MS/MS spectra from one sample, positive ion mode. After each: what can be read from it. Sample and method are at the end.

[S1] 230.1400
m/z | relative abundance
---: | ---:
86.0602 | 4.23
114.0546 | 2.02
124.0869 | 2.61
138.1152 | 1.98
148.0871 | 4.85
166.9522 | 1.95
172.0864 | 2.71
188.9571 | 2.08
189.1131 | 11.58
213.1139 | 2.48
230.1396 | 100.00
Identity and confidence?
Ion formula C12H16N5+; adduct and structure open. Eluted at 4.0 min.
Assigned peaks: 124.0869 C6H10N3+ | 148.0871 C8H10N3+ | 172.0864 C10H10N3+ | 189.1131 C10H13N4+ | 213.1139 C12H13N4+ | 230.1396 precursor

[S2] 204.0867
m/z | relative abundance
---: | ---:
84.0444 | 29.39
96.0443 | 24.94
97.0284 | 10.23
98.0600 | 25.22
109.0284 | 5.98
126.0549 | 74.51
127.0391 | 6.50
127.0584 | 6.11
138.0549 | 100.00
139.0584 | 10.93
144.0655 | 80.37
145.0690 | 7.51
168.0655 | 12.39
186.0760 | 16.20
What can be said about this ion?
Ion formula C8H14NO5+; adduct and structure open. Likely class: Organooxygen compounds. Eluted at 2.6 min.
Assigned peaks: 84.0444 C4H6NO+ | 96.0443 C5H6NO+ | 97.0284 C5H5O2+ | 98.0600 C5H8NO+ | 109.0284 C6H5O2+ | 126.0549 C6H8NO2+ | 127.0391 C6H7O3+ | 138.0549 C7H8NO2+ | 144.0655 C6H10NO3+ | 168.0655 C8H10NO3+ | 186.0760 C8H12NO4+

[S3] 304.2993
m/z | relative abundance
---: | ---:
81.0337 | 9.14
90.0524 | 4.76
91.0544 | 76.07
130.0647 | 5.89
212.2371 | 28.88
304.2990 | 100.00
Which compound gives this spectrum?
[M]+ of C21H38N: Benzododecinium, CCCCCCCCCCCC[N+](C)(C)Cc1ccccc1, or an isomer much like it. Eluted at 4.2 min.
Assigned peaks: 91.0544 C7H7+ | 212.2371 C14H30N+ | 304.2990 precursor
Possible structures for C21H38N [M]+ (probability): Benzododecinium, CCCCCCCCCCCC[N+](C)(C)Cc1ccccc1 0.93 | none of these 0.07

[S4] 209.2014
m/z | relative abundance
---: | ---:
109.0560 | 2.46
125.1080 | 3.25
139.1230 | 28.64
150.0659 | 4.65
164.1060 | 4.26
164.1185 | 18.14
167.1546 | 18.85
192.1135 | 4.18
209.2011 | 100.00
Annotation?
Ion formula C13H25N2+; adduct and structure open. Eluted at 3.5 min.
Assigned peaks: 125.1080 C7H13N2+ | 139.1230 C8H15N2+ | 167.1546 C10H19N2+ | 209.2011 precursor

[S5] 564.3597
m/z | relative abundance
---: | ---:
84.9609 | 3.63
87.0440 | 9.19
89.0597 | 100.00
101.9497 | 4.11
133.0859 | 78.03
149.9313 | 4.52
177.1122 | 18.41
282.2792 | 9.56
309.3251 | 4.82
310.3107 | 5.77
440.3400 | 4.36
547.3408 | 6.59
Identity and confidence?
Best structure, with high confidence: dodecaethylene glycol, OCCOCCOCCOCCOCCOCCOCCOCCOCCOCCOCCOCCO (C24H50O13, [M+NH4]+). Eluted at 3.8 min.
Assigned peaks: 87.0440 C4H7O2+ | 89.0597 C4H9O2+ from *CCOCCO | 133.0859 C6H13O3+ from *CCOCCOCCO | 177.1122 C8H17O4+ from *CCOCCOCCOCCO | 282.2792 C18H36NO+ | 310.3107 C20H40NO+
Possible structures for C24H50O13 [M+NH4]+ (probability): dodecaethylene glycol, OCCOCCOCCOCCOCCOCCOCCOCCOCCOCCOCCOCCO 0.96 | none of these 0.04

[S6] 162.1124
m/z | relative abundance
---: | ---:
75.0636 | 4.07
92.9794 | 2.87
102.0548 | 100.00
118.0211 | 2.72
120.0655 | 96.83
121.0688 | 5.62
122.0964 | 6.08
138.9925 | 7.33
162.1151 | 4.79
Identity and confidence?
Ion formula C7H16NO3+; adduct and structure open. Eluted at 3.5 min.
Assigned peaks: 102.0548 C4H8NO2+ | 120.0655 C4H10NO3+

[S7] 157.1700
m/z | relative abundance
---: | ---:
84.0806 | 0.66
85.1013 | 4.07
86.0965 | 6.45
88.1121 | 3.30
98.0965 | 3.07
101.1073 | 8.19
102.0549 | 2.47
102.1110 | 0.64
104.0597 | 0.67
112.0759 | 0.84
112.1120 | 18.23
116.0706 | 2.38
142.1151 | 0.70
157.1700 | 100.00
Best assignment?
Ion formula C9H21N2+; adduct and structure open. Eluted at 3.7 min.
Assigned peaks: 85.1013 C6H13+ | 86.0965 C5H12N+ | 88.1121 C5H14N+ | 98.0965 C6H12N+ | 101.1073 C5H13N2+ | 112.1120 C7H14N+ | 157.1700 precursor

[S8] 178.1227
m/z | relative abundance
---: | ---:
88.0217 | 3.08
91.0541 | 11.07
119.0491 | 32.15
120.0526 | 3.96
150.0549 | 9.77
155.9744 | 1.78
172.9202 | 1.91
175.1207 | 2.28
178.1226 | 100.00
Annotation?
Ion formula C11H16NO+; adduct and structure open. Eluted at 3.4 min.
Assigned peaks: 91.0541 C7H7+ | 119.0491 C8H7O+ | 178.1226 precursor
Possible structures for C11H16NO [M]+ (probability): [(E)-2-(4-hydroxyphenyl)ethenyl]-trimethylazanium, C[N+](C)(C)C=Cc1ccc(O)cc1 0.10 | trimethyl(phenacyl)azanium, C[N+](C)(C)CC(=O)c1ccccc1 0.04 | none of these 0.86

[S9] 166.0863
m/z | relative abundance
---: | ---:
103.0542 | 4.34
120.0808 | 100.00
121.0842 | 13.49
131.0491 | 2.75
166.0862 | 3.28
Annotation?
Best structure, with high confidence: Phenylalanine, NC(Cc1ccccc1)C(=O)O (C9H11NO2, [M+H]+). Eluted at 4.2 min.
Assigned peaks: 103.0542 C8H7+ | 120.0808 C8H10N+ phenylalanine immonium | 166.0862 precursor
Possible structures for C9H11NO2 [M+H]+ (probability): Phenylalanine, NC(Cc1ccccc1)C(=O)O 0.93 | none of these 0.07

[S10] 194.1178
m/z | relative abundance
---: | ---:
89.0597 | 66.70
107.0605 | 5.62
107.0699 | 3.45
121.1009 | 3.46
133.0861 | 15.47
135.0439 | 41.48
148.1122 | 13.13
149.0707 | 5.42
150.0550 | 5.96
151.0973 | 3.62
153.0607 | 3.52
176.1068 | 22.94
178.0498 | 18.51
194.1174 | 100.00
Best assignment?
Ion formula C11H16NO2+; adduct and structure open. Eluted at 3.3 min.
Assigned peaks: 121.1009 C9H13+ | 135.0439 C8H7O2+ | 148.1122 C10H14N+ | 150.0550 C8H8NO2+ | 176.1068 C11H14NO+ | 194.1174 precursor

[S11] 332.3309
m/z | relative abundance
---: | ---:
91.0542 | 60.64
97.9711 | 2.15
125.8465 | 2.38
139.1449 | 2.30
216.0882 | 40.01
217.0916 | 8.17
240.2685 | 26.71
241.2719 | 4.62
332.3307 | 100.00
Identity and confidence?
[M]+ of C23H42N: Benzyl-dimethyl-tetradecylammonium, CCCCCCCCCCCCCC[N+](C)(C)Cc1ccccc1, or an isomer much like it. Likely class: Benzene and substituted derivatives. Eluted at 2.9 min.
Assigned peaks: 91.0542 C7H7+ | 240.2685 C16H34N+ | 332.3307 precursor
Possible structures for C23H42N [M]+ (probability): Benzyl-dimethyl-tetradecylammonium, CCCCCCCCCCCCCC[N+](C)(C)Cc1ccccc1 0.93 | none of these 0.07

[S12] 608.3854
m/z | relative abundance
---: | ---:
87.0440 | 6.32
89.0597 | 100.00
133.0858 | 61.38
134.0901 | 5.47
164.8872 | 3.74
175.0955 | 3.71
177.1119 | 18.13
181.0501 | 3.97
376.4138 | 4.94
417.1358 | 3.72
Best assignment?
Best structure, with high confidence: HO-PEG13-OH, OCCOCCOCCOCCOCCOCCOCCOCCOCCOCCOCCOCCOCCO (C26H54O14, [M+NH4]+). Likely class: Organooxygen compounds. Eluted at 3.9 min.
Assigned peaks: 87.0440 C4H7O2+ | 89.0597 C4H9O2+ from *CCOCCO | 133.0858 C6H13O3+ from *CCOCCOCCO | 177.1119 C8H17O4+ from *CCOCCOCCOCCO
Possible structures for C26H54O14 [M+NH4]+ (probability): HO-PEG13-OH, OCCOCCOCCOCCOCCOCCOCCOCCOCCOCCOCCOCCOCCO 0.97 | none of these 0.03

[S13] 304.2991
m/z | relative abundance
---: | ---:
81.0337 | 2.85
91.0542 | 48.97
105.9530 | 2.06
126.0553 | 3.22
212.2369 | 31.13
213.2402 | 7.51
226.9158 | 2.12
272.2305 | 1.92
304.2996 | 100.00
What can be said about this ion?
[M]+ of C21H38N: Benzododecinium, CCCCCCCCCCCC[N+](C)(C)Cc1ccccc1, or an isomer much like it. Likely class: Benzene and substituted derivatives. Eluted at 3.7 min.
Assigned peaks: 91.0542 C7H7+ | 212.2369 C14H30N+ | 304.2996 precursor
Possible structures for C21H38N [M]+ (probability): Benzododecinium, CCCCCCCCCCCC[N+](C)(C)Cc1ccccc1 0.94 | none of these 0.06

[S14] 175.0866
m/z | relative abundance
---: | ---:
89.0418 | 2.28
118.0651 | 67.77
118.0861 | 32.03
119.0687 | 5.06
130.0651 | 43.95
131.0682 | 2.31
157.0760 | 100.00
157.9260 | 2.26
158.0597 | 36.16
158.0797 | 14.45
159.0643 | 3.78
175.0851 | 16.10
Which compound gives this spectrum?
Likely formula C10H10N2O ([M+H]+, ion C10H11N2O+). Eluted at 3.8 min.
Assigned peaks: 118.0651 C8H8N+ | 130.0651 C9H8N+ | 157.0760 C10H9N2+ | 158.0597 C10H8NO+ | 175.0851 precursor
Possible structures for C10H10N2O [M+H]+ (probability): 2-amino-1-(1H-indol-3-yl)ethanone, NCC(=O)c1c[nH]c2ccccc12 0.33 | none of these 0.67

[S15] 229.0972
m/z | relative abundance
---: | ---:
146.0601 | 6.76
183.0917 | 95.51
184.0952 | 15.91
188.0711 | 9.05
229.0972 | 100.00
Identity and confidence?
Best ion formula, uncertain: C13H13N2O2+. Eluted at 4.2 min.
Assigned peaks: 146.0601 C9H8NO+ | 183.0917 C12H11N2+ | 188.0711 C11H10NO2+ | 229.0972 precursor

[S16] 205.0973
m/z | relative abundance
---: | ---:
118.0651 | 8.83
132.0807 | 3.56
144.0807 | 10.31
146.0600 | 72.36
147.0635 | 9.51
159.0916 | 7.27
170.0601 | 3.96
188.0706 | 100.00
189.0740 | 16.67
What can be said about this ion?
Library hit: Tryptophan; C11H12N2O2; [M+H]+; NC(Cc1c[nH]c2ccccc12)C(=O)O. Could also be O=C(O)CNCc1c[nH]c2ccccc12. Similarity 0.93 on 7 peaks. Eluted at 4.2 min.
Assigned peaks: 118.0651 C8H8N+ | 132.0807 C9H10N+ | 144.0807 C10H10N+ | 146.0600 C9H8NO+ | 159.0916 C10H11N2+ | 170.0601 C11H8NO+ | 188.0706 C11H10NO2+

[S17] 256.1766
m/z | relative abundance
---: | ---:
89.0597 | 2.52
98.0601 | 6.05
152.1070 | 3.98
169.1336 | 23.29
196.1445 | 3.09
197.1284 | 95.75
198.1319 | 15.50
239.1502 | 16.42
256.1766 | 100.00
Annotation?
Likely formula C11H21N5O2 ([M+H]+, ion C11H22N5O2+). Eluted at 4.3 min.
Assigned peaks: 98.0601 C5H8NO+ | 152.1070 C9H14NO+ | 169.1336 C9H17N2O+ | 197.1284 C10H17N2O2+ | 239.1502 C11H19N4O2+ | 256.1766 precursor
Possible structures for C11H21N5O2 [M+H]+ (probability): CC(C)C1NC(=O)C(CCCNC(=N)N)NC1=O (in silico) 0.18 | none of these 0.82

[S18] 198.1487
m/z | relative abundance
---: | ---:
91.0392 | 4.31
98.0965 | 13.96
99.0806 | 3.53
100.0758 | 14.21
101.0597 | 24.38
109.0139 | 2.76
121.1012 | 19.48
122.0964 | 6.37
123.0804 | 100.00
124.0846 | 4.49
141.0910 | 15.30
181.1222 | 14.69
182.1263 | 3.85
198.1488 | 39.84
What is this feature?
Ion formula C11H20NO2+; adduct and structure open. Eluted at 2.2 min.
Assigned peaks: 98.0965 C6H12N+ | 100.0758 C5H10NO+ | 101.0597 C5H9O2+ | 121.1012 C9H13+ | 122.0964 C8H12N+ | 123.0804 C8H11O+ | 141.0910 C8H13O2+ | 181.1222 C11H17O2+ | 198.1488 precursor

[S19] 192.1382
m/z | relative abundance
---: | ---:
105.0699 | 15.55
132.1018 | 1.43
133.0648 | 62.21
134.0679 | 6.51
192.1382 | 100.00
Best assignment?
Ion formula C12H18NO+; adduct and structure open. Eluted at 4.3 min.
Assigned peaks: 105.0699 C8H9+ | 133.0648 C9H9O+ | 192.1382 precursor
Possible structures for C12H18NO [M]+ (probability): trimethyl-[2-(4-methylphenyl)-2-oxoethyl]azanium, Cc1ccc(C(=O)C[N+](C)(C)C)cc1 0.22 | none of these 0.78

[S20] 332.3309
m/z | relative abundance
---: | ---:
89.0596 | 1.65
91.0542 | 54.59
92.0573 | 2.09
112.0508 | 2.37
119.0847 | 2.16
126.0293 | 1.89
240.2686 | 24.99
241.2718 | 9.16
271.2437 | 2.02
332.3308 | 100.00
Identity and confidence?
[M]+ of C23H42N: Benzyl-dimethyl-tetradecylammonium, CCCCCCCCCCCCCC[N+](C)(C)Cc1ccccc1, or an isomer much like it. Eluted at 3.4 min.
Assigned peaks: 91.0542 C7H7+ | 240.2686 C16H34N+ | 332.3308 precursor
Possible structures for C23H42N [M]+ (probability): Benzyl-dimethyl-tetradecylammonium, CCCCCCCCCCCCCC[N+](C)(C)Cc1ccccc1 0.93 | none of these 0.07

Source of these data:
Sample origin: Homo sapiens
Instrument: Q Exactive
Run details: treatment: tobramycin; method: HILIC positive DDA Q Exactive; aspergillus reads: absent; extract: methanol, then water/methanol 4:1; clinical group: cystic fibrosis; material: sputum
Project: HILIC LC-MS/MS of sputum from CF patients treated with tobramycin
